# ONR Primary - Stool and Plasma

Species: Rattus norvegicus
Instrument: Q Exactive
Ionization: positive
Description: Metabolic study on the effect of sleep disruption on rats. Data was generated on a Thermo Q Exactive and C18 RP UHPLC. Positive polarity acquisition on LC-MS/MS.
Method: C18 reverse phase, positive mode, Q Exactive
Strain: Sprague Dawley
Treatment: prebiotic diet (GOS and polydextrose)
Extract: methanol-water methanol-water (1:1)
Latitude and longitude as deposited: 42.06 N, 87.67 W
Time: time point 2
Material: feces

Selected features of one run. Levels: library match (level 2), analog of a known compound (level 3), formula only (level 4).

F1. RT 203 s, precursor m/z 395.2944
81.0705; 20 <C6H9+>
107.0859; 13 <C8H11+>
109.1014; 21 <C8H13+>
145.1013; 13 <C11H13+>
157.1012; 19 <C12H13+>
209.1324; 11 <C16H17+>
223.1481; 11 <C17H19+>
251.1795; 19 <C19H23+>
377.2842; 44 <C27H37O+ (loss of H2O)>
395.2943; 100 <precursor>
Result: Composition C27H39O2+; not identified further. Likely class: Steroids and steroid derivatives.

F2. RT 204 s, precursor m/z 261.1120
99.0447; 23 <C5H7O2+>
159.1164; 7 <C12H15+>
163.0754; 7 <C10H11O2+ (loss of C5H6O2)>
165.0547; 100 <C9H9O3+ (loss of C6H8O)>
197.0969; 8 <C14H13O+ (loss of CH2O2 + H2O)>
199.1117; 9 <C14H15O+ (loss of CH2O3)>
215.1794; 14
243.1029; 9
243.1385; 8
261.1112; 14 <precursor>
Result: Composition C15H17O4+; not identified further.

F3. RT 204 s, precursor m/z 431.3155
81.0705; 41 <C6H9+>
95.0860; 31 <C7H11+>
109.1015; 57 <C8H13+>
159.1167; 29 <C12H15+>
209.1327; 27 <C16H17+>
251.1784; 29
377.2847; 57 <C27H37O+ (loss of 3 H2O)>
395.2944; 91 <C27H39O2+ (loss of 2 H2O)>
413.3051; 100 <C27H41O3+ (loss of H2O)>
431.3172; 100 <precursor>
Result: Composition C27H43O4+; not identified further.

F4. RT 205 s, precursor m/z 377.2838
81.0705; 16 <C6H9+>
95.0860; 13 <C7H11+>
107.0858; 11 <C8H11+>
109.1013; 23 <C8H13+>
145.1017; 11 <C11H13+>
157.1013; 17 <C12H13+>
209.1328; 10 <C16H17+>
223.1480; 32 <C17H19+>
251.1792; 31 <C19H23+>
377.2837; 100 <precursor>
Result: Composition C27H37O+; not identified further.

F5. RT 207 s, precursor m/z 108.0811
53.0394; 5 <C4H5+ (loss of C3H5N)>
67.0549; 47 <C5H7+ (loss of C2H3N)>
67.9357; 11
79.0548; 23 <C6H7+ (loss of CH3N)>
81.0340; 7
81.0705; 20 <C6H9+ (loss of HCN)>
91.0547; 15 <C7H7+ (loss of NH3)>
93.0579; 10 <C6H7N+•>
95.0497; 6
108.0811; 100 <precursor>
Result: Composition C7H10N+; not identified further.

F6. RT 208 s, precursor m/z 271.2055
81.0704; 10 <C6H9+>
95.0860; 12 <C7H11+>
145.1012; 11 <C11H13+>
147.1170; 12 <C11H15+>
159.1169; 11 <C12H15+>
161.1325; 20 <C12H17+>
197.1325; 14 <C15H17+ (loss of C4H10O)>
213.1637; 11 <C16H21+ (loss of C3H6O)>
253.1948; 38 <C19H25+ (loss of H2O)>
271.2054; 100 <precursor>
Result: Composition C19H27O+; not identified further.

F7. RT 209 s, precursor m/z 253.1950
81.0705; 7 <C6H9+>
143.0854; 7 <C11H11+>
145.1011; 7 <C11H13+>
155.0854; 7 <C12H11+ (loss of C7H14)>
157.1012; 10 <C12H13+ (loss of C7H12)>
171.1172; 10 <C13H15+ (loss of C6H10)>
183.1171; 9 <C14H15+ (loss of C5H10)>
197.1325; 20 <C15H17+ (loss of C4H8)>
211.1482; 11 <C16H19+ (loss of C3H6)>
253.1949; 100 <precursor>
Result: Composition C19H25+; not identified further.

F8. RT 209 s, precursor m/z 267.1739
84.0812; 10
107.0494; 14 <C7H7O+>
193.1012; 8 <C15H13+ (loss of C4H10O)>
204.1748; 8
207.1169; 25 <C16H15+ (loss of C3H8O)>
220.1246; 9 <C17H16+•>
221.1338; 15 <C17H17+ (loss of C2H6O)>
234.1400; 10 <C18H18+•>
249.1647; 56 <C19H21+ (loss of H2O)>
267.1749; 100 <precursor>
Result: Formula only (level 4): ion C19H23O+; adduct uncertain.

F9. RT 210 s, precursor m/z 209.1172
81.0705; 21 <C6H9+>
83.0497; 19 <C5H7O+>
93.0705; 21 <C7H9+>
111.0443; 44 <C6H7O2+ (loss of C6H10O)>
135.1169; 19 <C10H15+ (loss of C2H2O3)>
145.1016; 21 <C11H13+ (loss of CH2O2 + H2O)>
149.0961; 27 <C10H13O+ (loss of C2H4O2)>
163.1116; 42 <C11H15O+ (loss of CH2O2)>
191.1067; 84 <C12H15O2+ (loss of H2O)>
209.1171; 100 <precursor>
Result: Composition C12H17O3+; not identified further.

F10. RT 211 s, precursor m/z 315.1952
107.0494; 62 <C7H7O+>
107.0857; 21 <C8H11+>
123.0443; 24 <C7H7O2+>
147.0804; 26 <C10H11O+>
149.0598; 100 <C9H9O2+>
269.1899; 58 <C19H25O+ (loss of CH2O2)>
279.1013; 22
297.1121; 18
297.2213; 20
315.1953; 76 <precursor>
Result: Composition C20H27O3+; not identified further.

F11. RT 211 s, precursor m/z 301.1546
109.1014; 4
124.0757; 12 <C7H10NO+>
135.0681; 5
136.0760; 4
145.1009; 3
148.0756; 100 <C9H10NO+>
149.0805; 6
150.0913; 3
259.1442; 5 <C15H19N2O2+ (loss of C2H2O)>
273.1595; 11 <C16H21N2O2+ (loss of CO)>
Result: Composition C17H21N2O3+; not identified further.

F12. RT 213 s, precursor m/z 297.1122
105.0703; 6 <C8H9+>
107.0496; 7 <C7H7O+>
123.0441; 4 <C7H7O2+>
133.0649; 100 <C9H9O+>
134.0681; 4
149.0598; 38 <C9H9O2+>
165.0547; 12 <C9H9O3+>
251.1787; 3
279.1016; 12 <C18H15O3+ (loss of H2O)>
297.1112; 29 <precursor>
Result: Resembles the [M+H-H2O]+ spectrum of Enterolactone (O=C1OCC(Cc2cccc(O)c2)C1Cc1cccc(O)c1, m/z 281.1172); the precursor differs by +O. That gives C18H17O4+. Probably an extra oxygen (hydroxylated or oxidized form); the site is not known. The link is tentative.

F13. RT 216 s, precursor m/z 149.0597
68.9978; 6 <C3HO2+ (loss of C6H8)>
79.0548; 3 <C6H7+ (loss of C3H2O2)>
81.0705; 10
93.0703; 9 <C7H9+ (loss of C2O2)>
103.0547; 4 <C8H7+ (loss of CH2O2)>
107.0859; 6
121.0650; 12 <C8H9O+ (loss of CO)>
121.1011; 4
131.0496; 4 <C9H7O+ (loss of H2O)>
149.0598; 100 <precursor>
Result: Composition C9H9O2+; not identified further.

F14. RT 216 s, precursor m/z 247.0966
97.0653; 13 <C6H9O+>
124.0872; 18
133.0286; 30 <C8H5O2+>
151.0391; 100 <C8H7O3+ (loss of C6H8O)>
155.0854; 15 <C12H11+ (loss of C2H4O4)>
201.0912; 83 <C13H13O2+ (loss of CH2O2)>
211.0750; 26 <C14H11O2+ (loss of 2 H2O)>
229.0860; 82 <C14H13O3+ (loss of H2O)>
229.1588; 11
247.0969; 79 <precursor>
Result: Composition C14H15O4+; not identified further.

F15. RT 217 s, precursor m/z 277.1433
107.0859; 20 <C8H11+>
121.1014; 18 <C9H13+>
159.1172; 22 <C12H15+>
163.0754; 53 <C10H11O2+>
171.1167; 17 <C13H15+>
185.1325; 23 <C14H17+ (loss of C2H4O4)>
213.1283; 24 <C15H17O+ (loss of CH2O2 + H2O)>
231.1382; 37 <C15H19O2+ (loss of CH2O2)>
259.1330; 35 <C16H19O3+ (loss of H2O)>
277.1438; 100 <precursor>
Result: Composition C16H21O4+; not identified further.
Chance of each structure: CC(=CCC1=C(C)C(=O)C(C)=C(C)C1=O)CCC(=O)O as [M+H]+: 36% | CC1=C(C)C(=O)C(CCC2(C)CCC(=O)O2)=C(C)C1=O as [M+H]+: 12% | Tocopheronic acid, CC1=C(C)C(=O)C(CCC(C)(O)CCC(=O)O)=C(C)C1=O as [M+H-H2O]+: 7% | something else: 45%

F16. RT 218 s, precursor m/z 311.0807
92.0499; 17 <C6H6N+>
108.0447; 33 <C6H6NO+>
154.0611; 3 <C6H8N3O2+>
155.0688; 4
156.0114; 60 <C6H6NO2S+>
156.0768; 81 <C6H10N3O2+>
218.0229; 11 <C6H8N3O4S+ (loss of C6H7N)>
236.0333; 5
245.1032; 16 <C12H13N4O2+ (loss of H2O2S)>
311.0807; 100 <precursor>
Result: Neutral formula C12H14N4O4S ([M+H]+); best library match Sulfadimethoxine, SMILES COc1cc(NS(=O)(=O)c2ccc(N)cc2)nc(OC)n1. Ambiguous: Sulfadoxine (COc1ncnc(NS(=O)(=O)c2ccc(N)cc2)c1OC) fits too.

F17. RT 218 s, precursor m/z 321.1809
83.0861; 26 <C6H11+>
108.0811; 62 <C7H10N+>
126.0915; 46 <C7H12NO+>
136.0757; 21 <C8H10NO+>
150.0913; 80 <C9H12NO+>
168.1019; 100 <C9H14NO2+>
178.0862; 57 <C10H12NO2+>
196.0968; 25 <C10H14NO3+>
275.1752; 31 <C16H23N2O2+ (loss of CH2O2)>
303.1700; 26 <C17H23N2O3+ (loss of H2O)>
Result: C17H25N2O4+; most likely C17H24N2O4 as [M+H]+. No structure assigned.

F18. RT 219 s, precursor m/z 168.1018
84.9603; 5
93.0704; 4
107.0495; 3
107.0860; 7 <C8H11+ (loss of CH3NO2)>
108.0811; 100 <C7H10N+ (loss of C2H4O2)>
109.0650; 4
109.0843; 3
121.1014; 4
150.0910; 8 <C9H12NO+ (loss of H2O)>
168.1024; 23 <precursor>
Result: Composition C9H14NO2+; not identified further.

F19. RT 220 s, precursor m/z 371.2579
95.0860; 23 <C7H11+>
107.0859; 16 <C8H11+>
145.1008; 14 <C11H13+>
147.1169; 15 <C11H15+>
157.1011; 14 <C12H13+>
159.1165; 23 <C12H15+>
211.1483; 17 <C16H19+>
335.2379; 23 <C24H31O+ (loss of 2 H2O)>
353.2469; 94 <C24H33O2+ (loss of H2O)>
371.2564; 100 <precursor>
Result: Composition C24H35O3+; not identified further.

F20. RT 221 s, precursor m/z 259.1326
69.0706; 17 <C5H9+>
123.0443; 13 <C7H7O2+>
135.0804; 15 <C9H11O+>
136.1120; 22
161.0598; 57 <C10H9O2+ (loss of C6H10O)>
163.0753; 76 <C10H11O2+ (loss of C6H8O)>
199.1116; 11 <C14H15O+ (loss of C2H4O2)>
213.1639; 15
241.1216; 10
259.1328; 100 <precursor>
Result: Composition C16H19O3+; not identified further.

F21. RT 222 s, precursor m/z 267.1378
84.0814; 4
107.0495; 100 <C7H7O+>
108.0528; 3
121.0650; 9 <C8H9O+>
133.0649; 32 <C9H9O+>
135.0805; 4
147.0804; 18 <C10H11O+>
159.0804; 15 <C11H11O+>
173.0961; 6 <C12H13O+ (loss of C6H6O)>
267.1380; 27 <precursor>
Result: Composition C18H19O2+; not identified further.

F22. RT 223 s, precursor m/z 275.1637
95.0859; 19
119.0855; 15 <C9H11+>
133.1012; 18 <C10H13+>
145.1010; 19 <C11H13+>
147.0801; 23 <C10H11O+>
159.1169; 19 <C12H15+>
161.0600; 18
173.0960; 15 <C12H13O+>
229.1588; 100 <C16H21O+ (loss of CH2O2)>
275.1641; 82 <precursor>
Result: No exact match. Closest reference: 7-hydroxy-1,4a-dimethyl-9-oxo-7-propan-2-yl-2,3,4,4b,5,6,10,10a-octahydrophenanthrene-1-carboxylic acid, CC(C)C1(O)C=C2C(=O)CC3C(C)(C(=O)O)CCCC3(C)C2CC1 ([M+H-H2O]+ 317.2111), shifted by -42.0470 (-C3H6). That gives C17H23O3+. The link is tentative.

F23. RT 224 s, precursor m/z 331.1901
95.0860; 18 <C7H11+>
107.0860; 24 <C8H11+>
147.0805; 19 <C10H11O+>
147.1171; 17 <C11H15+>
159.1167; 17 <C12H15+>
163.0752; 18 <C10H11O2+>
203.1064; 17 <C13H15O2+>
267.1739; 45 <C19H23O+ (loss of CH2O2 + H2O)>
285.1849; 61 <C19H25O2+ (loss of CH2O2)>
331.1903; 100 <precursor>
Result: Composition C20H27O4+; not identified further.

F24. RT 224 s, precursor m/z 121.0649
79.0548; 8 <C6H7+ (loss of C2H2O)>
91.0547; 25 <C7H7+ (loss of CH2O)>
93.0703; 48 <C7H9+ (loss of CO)>
95.0495; 15 <C6H7O+ (loss of C2H2)>
97.0079; 6
102.0916; 2
103.0546; 29 <C8H7+ (loss of H2O)>
105.0453; 3
105.0702; 6
121.0649; 100 <precursor>
Result: Composition C8H9O+; not identified further.

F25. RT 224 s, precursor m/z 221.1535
95.0860; 13 <C7H11+>
119.0859; 15 <C9H11+>
123.0806; 15 <C8H11O+ (loss of C6H10O)>
133.1012; 13 <C10H13+ (loss of C4H8O2)>
161.1325; 21 <C12H17+ (loss of C2H4O2)>
175.1484; 20 <C13H19+ (loss of CH2O2)>
179.0706; 25
193.1585; 100 <C13H21O+ (loss of CO)>
203.1436; 13 <C14H19O+ (loss of H2O)>
221.1537; 49 <precursor>
Result: Composition C14H21O2+; not identified further.

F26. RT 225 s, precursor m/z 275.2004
81.0706; 34 <C6H9+>
95.0860; 75 <C7H11+>
107.0858; 40 <C8H11+>
121.1012; 47 <C9H13+>
161.0598; 97 <C10H9O2+>
173.1323; 50 <C13H17+>
179.0701; 37
229.1596; 46 <C16H21O+ (loss of C2H6O)>
229.1952; 69 <C17H25+ (loss of CH2O2)>
275.2004; 100 <precursor>
Result: Composition C18H27O2+; not identified further.

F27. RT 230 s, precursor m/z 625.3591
83.0862; 10 <C6H11+>
285.1602; 12 <C17H21N2O2+>
301.1543; 35 <C17H21N2O3+>
329.1491; 12 <C18H21N2O4+>
343.1648; 37 <C19H23N2O4+>
344.1728; 100 <C19H24N2O4+•>
345.1765; 11
468.2491; 96 <C26H34N3O5+>
469.2544; 16
593.3342; 44 <C33H45N4O6+ (loss of CH4O)>
Result: C34H49N4O7+; most likely C34H48N4O7 as [M+H]+. No structure assigned.

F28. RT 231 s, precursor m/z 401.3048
95.0861; 37 <C7H11+>
107.0860; 26 <C8H11+>
119.0857; 22 <C9H11+>
129.0909; 32
133.1009; 24 <C10H13+>
145.1014; 29 <C11H13+>
147.1163; 23 <C11H15+>
276.1216; 32
383.2959; 61 <C26H39O2+ (loss of H2O)>
401.3076; 100 <precursor>
Result: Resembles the [M+H-H2O]+ spectrum of Deoxycholic acid (CC(CCC(=O)O)C1CCC2C3CCC4CC(O)CCC4(C)C3CC(O)C12C, m/z 375.2894); the precursor differs by +C2H2. Ion formula C26H41O3+. The link is tentative.

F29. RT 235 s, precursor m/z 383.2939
81.0705; 36 <C6H9+>
93.0704; 21 <C7H9+>
95.0860; 24 <C7H11+>
105.0703; 23 <C8H9+>
145.1011; 30 <C11H13+>
157.1012; 29 <C12H13+>
159.1169; 27 <C12H15+>
211.1479; 23 <C16H19+>
251.1788; 27 <C19H23+>
383.2956; 100 <precursor>
Result: Composition C26H39O2+; not identified further. Likely class: Steroids and steroid derivatives.

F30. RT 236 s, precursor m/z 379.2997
81.0704; 29 <C6H9+>
95.0859; 20 <C7H11+>
107.0859; 18 <C8H11+>
109.1013; 21 <C8H13+>
157.1011; 65 <C12H13+>
159.1167; 29 <C12H15+>
183.1168; 17 <C14H15+>
185.1324; 17 <C14H17+>
211.1491; 21 <C16H19+>
379.2987; 100 <precursor>
Result: Composition C27H39O+; not identified further.
